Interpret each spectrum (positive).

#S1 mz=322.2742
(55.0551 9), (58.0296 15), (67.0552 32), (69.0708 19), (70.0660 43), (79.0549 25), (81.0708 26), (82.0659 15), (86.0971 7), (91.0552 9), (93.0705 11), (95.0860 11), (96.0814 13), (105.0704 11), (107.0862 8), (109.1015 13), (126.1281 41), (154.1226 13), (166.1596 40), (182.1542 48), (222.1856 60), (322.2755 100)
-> Assigned ions: 222.1856 C14H24NO+, 182.1542 C11H20NO+, 126.1281 C8H16N+, 70.0660 C4H8N+. The ion is C20H36NO2+. Collision energy 27.5.

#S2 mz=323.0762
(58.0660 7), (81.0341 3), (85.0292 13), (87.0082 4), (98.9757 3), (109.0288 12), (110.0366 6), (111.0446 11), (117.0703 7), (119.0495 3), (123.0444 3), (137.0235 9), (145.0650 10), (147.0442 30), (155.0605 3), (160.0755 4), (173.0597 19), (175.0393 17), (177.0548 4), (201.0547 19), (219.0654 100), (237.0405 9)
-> Assigned ions: 219.0654 C12H11O4+, 201.0547 C12H9O3+, 175.0393 C10H7O3+, 173.0597 C11H9O2+, 147.0442 C9H7O2+, 85.0292 C4H5O2+. Likely formula C15H14O8 ([M+H]+, ion C15H15O8+). Collision energy 27.5.

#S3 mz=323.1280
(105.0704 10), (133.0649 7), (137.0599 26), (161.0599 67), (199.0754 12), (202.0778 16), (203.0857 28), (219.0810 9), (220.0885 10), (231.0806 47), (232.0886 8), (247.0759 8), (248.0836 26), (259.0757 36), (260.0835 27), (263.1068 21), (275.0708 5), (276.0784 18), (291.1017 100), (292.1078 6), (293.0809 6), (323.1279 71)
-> Fragment formulas: 291.1017 C19H15O3+, 231.0806 C17H11O+, 161.0599 C10H9O2+. The ion is C20H19O4+. Collision energy 27.5.

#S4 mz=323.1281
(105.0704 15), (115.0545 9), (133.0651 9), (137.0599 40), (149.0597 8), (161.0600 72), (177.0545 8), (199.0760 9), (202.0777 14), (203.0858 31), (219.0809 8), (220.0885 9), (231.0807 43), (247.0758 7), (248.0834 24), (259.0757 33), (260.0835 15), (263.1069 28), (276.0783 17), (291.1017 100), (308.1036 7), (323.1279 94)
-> Assigned ions: 291.1017 C19H15O3+, 231.0807 C17H11O+, 161.0600 C10H9O2+, 137.0599 C8H9O2+. The ion is C20H19O4+. Collision energy 27.5.

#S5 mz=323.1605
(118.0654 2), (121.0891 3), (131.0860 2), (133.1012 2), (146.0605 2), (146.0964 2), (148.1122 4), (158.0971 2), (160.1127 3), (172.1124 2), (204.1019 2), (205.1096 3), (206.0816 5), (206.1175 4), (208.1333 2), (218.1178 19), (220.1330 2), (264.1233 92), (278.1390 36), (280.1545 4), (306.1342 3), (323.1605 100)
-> Main product ions: 278.1390 C15H20NO4+, 264.1233 C14H18NO4+, 218.1178 C13H16NO2+, 206.0816 C11H12NO3+. Likely formula C16H22N2O5 ([M+H]+, ion C16H23N2O5+). Collision energy 27.5.

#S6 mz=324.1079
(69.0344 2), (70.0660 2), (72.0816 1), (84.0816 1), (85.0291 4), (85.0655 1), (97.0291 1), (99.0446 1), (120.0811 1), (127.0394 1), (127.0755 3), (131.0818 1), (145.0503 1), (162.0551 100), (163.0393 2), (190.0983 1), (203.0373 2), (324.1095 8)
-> Fragment formulas: 162.0551 C9H8NO2+, 85.0291 C4H5O2+. The ion is C15H18NO7+. Collision energy 27.5.

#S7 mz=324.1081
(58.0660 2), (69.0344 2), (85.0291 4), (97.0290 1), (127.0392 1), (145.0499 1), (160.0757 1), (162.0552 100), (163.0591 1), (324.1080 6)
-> Peaks explained: 162.0552 C9H8NO2+, 85.0291 C4H5O2+. The ion is C15H18NO7+. Collision energy 27.5.

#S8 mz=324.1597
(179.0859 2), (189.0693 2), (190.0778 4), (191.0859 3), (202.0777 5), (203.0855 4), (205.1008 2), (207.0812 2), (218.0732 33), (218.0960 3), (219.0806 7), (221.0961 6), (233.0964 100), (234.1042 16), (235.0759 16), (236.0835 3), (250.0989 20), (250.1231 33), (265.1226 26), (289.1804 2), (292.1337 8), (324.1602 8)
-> Fragment formulas: 292.1337 C19H18NO2+, 265.1226 C18H17O2+, 250.1231 C17H16NO+, 235.0759 C16H11O2+, 233.0964 C17H13O+, 219.0806 C16H11O+. Likely formula C20H21NO3 ([M+H]+, ion C20H22NO3+). Collision energy 27.5.
Structure candidates for C20H21NO3 [M+H]+, most likely first: N-Acetylnornuciferine, COc1cc2c3c(c1OC)-c1ccccc1CC3N(C(C)=O)CC2 (36%) | N-[2-(3,4-dimethoxyphenanthren-1-yl)ethyl]acetamide, COc1cc(CCNC(C)=O)c2ccc3ccccc3c2c1OC (4%) | other (60%)

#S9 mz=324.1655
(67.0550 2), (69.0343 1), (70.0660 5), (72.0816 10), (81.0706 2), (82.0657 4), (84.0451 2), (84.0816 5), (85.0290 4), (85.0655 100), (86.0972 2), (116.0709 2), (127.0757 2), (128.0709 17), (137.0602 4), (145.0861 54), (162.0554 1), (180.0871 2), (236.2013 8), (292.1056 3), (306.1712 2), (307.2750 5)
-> Peaks explained: 145.0861 C7H13O3+, 137.0602 C8H9O2+, 85.0655 C5H9O+. Likely formula C13H22O8 ([M+NH4]+, ion C13H26NO8+). Collision energy 27.5.

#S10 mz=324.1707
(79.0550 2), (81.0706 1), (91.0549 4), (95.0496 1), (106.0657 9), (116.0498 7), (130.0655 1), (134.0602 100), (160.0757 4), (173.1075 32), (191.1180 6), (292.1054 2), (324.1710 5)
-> Likely formula C19H21N3O2 ([M+H]+, ion C19H22N3O2+). Collision energy 27.5.

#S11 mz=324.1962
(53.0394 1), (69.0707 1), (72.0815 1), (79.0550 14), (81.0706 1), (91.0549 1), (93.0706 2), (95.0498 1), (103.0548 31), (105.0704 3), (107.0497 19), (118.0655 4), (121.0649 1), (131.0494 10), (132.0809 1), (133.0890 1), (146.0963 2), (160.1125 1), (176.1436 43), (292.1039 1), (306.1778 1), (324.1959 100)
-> Fragments: 176.1436 C12H18N+, 131.0494 C9H7O+, 118.0655 C8H8N+, 107.0497 C7H7O+, 103.0548 C8H7+, 79.0550 C6H7+. The ion is C21H26NO2+. Collision energy 27.5.

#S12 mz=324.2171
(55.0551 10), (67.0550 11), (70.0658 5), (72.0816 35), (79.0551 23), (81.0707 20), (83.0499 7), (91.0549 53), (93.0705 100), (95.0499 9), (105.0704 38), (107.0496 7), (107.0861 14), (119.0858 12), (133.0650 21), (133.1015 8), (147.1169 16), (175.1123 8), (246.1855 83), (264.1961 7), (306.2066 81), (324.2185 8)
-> Fragments: 306.2066 C18H28NO3+, 246.1855 C16H24NO+, 93.0705 C7H9+. Likely formula C18H29NO4 ([M+H]+, ion C18H30NO4+). Collision energy 27.5.

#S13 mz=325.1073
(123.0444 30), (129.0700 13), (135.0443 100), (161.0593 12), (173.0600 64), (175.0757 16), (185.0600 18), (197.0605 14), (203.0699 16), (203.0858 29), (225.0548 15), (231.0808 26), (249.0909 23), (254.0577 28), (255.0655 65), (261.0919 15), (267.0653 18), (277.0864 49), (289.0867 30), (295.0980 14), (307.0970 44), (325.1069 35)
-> Main product ions: 255.0655 C15H11O4+, 135.0443 C8H7O2+. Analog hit: Sesamin | c1cc2c(cc1C1OCC3C(c4ccc5c(c4)OCO5)OCC13)OCO2 | [M+H-H2O]+ | delta -12.0000 | -C. Ion formula C19H17O5+. The scaffold is a hypothesis. Collision energy 27.5.

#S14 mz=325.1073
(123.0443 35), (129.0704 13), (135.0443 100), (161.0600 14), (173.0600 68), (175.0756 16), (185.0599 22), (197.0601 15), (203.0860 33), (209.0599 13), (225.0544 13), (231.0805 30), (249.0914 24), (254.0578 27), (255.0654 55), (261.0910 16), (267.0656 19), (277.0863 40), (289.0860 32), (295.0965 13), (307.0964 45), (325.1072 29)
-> Peaks explained: 307.0964 C19H15O4+, 277.0863 C18H13O3+, 255.0654 C15H11O4+, 173.0600 C11H9O2+, 135.0443 C8H7O2+, 123.0443 C7H7O2+. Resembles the [M+H-H2O]+ spectrum of Sesamin (c1cc2c(cc1C1OCC3C(c4ccc5c(c4)OCO5)OCC13)OCO2, m/z 337.1071); the precursor differs by -C. Ion formula C19H17O5+. The scaffold is a hypothesis. Collision energy 27.5.

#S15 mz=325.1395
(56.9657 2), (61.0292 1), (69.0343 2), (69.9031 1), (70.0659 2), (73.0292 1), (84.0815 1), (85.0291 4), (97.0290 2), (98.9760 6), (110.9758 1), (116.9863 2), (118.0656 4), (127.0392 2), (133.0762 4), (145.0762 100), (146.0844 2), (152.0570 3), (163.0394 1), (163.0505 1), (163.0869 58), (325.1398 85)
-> Peaks explained: 163.0869 C9H11N2O+, 145.0762 C9H9N2+, 85.0291 C4H5O2+. Likely formula C15H20N2O6 ([M+H]+, ion C15H21N2O6+). Collision energy 27.5.
Structure candidates for C15H20N2O6 [M+H]+, most likely first: Cc1ccc2nc(COC3OC(CO)C(O)C(O)C3O)[nH]c2c1 (in silico) (14%) | other (86%)

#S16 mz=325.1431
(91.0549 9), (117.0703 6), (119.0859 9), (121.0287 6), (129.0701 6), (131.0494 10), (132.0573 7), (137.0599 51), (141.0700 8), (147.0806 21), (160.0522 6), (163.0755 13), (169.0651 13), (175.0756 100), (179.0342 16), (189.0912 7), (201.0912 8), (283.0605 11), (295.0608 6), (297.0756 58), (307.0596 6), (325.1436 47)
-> Fragments: 175.0756 C11H11O2+, 147.0806 C10H11O+, 137.0599 C8H9O2+. The ion is C20H21O4+. Collision energy 27.5.
Structure candidates for C20H22O5 [M+H-H2O]+, most likely first: COc1cc(C=CCOCC=Cc2ccc(O)c(OC)c2)ccc1O (10%) | COc1cc(C2CCc3cc(C=CCO)cc(OC)c3O2)ccc1O (5%) | other (85%)

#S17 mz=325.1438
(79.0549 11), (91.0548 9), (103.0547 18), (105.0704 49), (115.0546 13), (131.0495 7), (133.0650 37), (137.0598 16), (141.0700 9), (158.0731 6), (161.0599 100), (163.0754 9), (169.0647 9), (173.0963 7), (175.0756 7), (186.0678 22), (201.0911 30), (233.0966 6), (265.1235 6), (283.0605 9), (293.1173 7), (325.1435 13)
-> Peaks explained: 161.0599 C10H9O2+, 105.0704 C8H9+. The ion is C20H21O4+. Collision energy 27.5.

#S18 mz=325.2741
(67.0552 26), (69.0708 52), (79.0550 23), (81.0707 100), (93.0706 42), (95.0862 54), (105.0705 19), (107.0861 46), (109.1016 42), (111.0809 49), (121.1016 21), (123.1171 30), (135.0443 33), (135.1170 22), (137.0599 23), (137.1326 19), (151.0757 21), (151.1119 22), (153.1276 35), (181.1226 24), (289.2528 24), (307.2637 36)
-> Peaks explained: 95.0862 C7H11+, 81.0707 C6H9+. The ion is C20H37O3+. Collision energy 27.5.

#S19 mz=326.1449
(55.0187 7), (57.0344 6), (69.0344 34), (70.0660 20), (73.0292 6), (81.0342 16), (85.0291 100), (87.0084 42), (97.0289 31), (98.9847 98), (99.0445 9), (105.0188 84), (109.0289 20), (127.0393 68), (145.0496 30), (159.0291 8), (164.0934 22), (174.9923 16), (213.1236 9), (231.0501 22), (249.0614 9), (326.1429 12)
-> The ion is C12H24NO9+. Collision energy 27.5.

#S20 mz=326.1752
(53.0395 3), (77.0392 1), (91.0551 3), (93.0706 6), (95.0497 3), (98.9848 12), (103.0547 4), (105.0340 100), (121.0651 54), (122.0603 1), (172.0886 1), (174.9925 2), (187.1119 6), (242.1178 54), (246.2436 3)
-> Main product ions: 242.1178 C15H16NO2+, 105.0340 C7H5O+. The ion is C20H24NO3+. Collision energy 27.5.

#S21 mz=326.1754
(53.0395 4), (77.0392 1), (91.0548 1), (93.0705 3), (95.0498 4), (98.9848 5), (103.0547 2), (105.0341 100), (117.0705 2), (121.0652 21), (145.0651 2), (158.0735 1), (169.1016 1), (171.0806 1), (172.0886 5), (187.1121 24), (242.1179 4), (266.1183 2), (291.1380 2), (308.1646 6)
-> Fragments: 308.1646 C20H22NO2+, 187.1121 C13H15O+, 121.0652 C8H9O+, 105.0341 C7H5O+. The ion is C20H24NO3+. Collision energy 27.5.

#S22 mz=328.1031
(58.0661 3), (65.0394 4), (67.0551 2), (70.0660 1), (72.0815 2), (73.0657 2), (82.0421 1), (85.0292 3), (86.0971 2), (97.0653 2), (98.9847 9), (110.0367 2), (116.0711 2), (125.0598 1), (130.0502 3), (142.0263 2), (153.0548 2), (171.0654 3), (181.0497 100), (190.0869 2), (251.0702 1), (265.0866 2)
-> The ion is C14H18NO8+. Collision energy 27.5.

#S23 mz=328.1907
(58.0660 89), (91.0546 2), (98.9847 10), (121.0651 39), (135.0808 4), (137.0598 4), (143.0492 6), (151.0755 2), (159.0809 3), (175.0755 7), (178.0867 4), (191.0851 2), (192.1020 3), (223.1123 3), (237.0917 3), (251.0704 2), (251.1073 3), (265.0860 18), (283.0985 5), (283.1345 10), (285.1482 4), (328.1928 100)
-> Fragment formulas: 283.1345 C18H19O3+, 175.0755 C11H11O2+, 143.0492 C10H7O+, 135.0808 C9H11O+, 121.0651 C8H9O+, 58.0660 C3H8N+. Likely formula C20H26NO3 ([M]+, ion C20H26NO3+). Collision energy 27.5.
Structure candidates for C20H26NO3 [M]+, most likely first: COc1ccc(CC2c3cc(O)c(OC)cc3CC[N+]2(C)C)cc1 (11%) | COc1ccc(CC2c3cc(OC)c(O)cc3CC[N+]2(C)C)cc1 (in silico) (5%) | other (84%)

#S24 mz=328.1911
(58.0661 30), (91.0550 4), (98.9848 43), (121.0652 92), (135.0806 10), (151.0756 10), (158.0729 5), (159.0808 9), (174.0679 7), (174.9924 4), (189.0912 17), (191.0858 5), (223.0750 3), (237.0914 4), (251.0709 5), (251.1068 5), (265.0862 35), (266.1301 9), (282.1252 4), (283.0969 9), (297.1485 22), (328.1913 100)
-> Peaks explained: 297.1485 C19H21O3+, 121.0652 C8H9O+, 58.0661 C3H8N+. The ion is C20H26NO3+. Collision energy 27.5.

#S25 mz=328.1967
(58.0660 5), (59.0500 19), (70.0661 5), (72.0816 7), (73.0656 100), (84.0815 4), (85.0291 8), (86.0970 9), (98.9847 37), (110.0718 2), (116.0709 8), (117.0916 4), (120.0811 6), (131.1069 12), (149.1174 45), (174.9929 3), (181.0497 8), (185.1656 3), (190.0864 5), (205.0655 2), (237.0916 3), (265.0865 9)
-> Assigned ions: 149.1174 C7H17O3+, 131.1069 C7H15O2+, 73.0656 C4H9O+, 59.0500 C3H7O+. Likely formula C13H26O8 ([M+NH4]+, ion C13H30NO8+). Collision energy 27.5.

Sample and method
Source given for the study: Zanthoxylum armatum
Instrument: Q Exactive
Data set: Reference metabolome of Zanthoxylum armatum, several tissues, redundant spectra removed
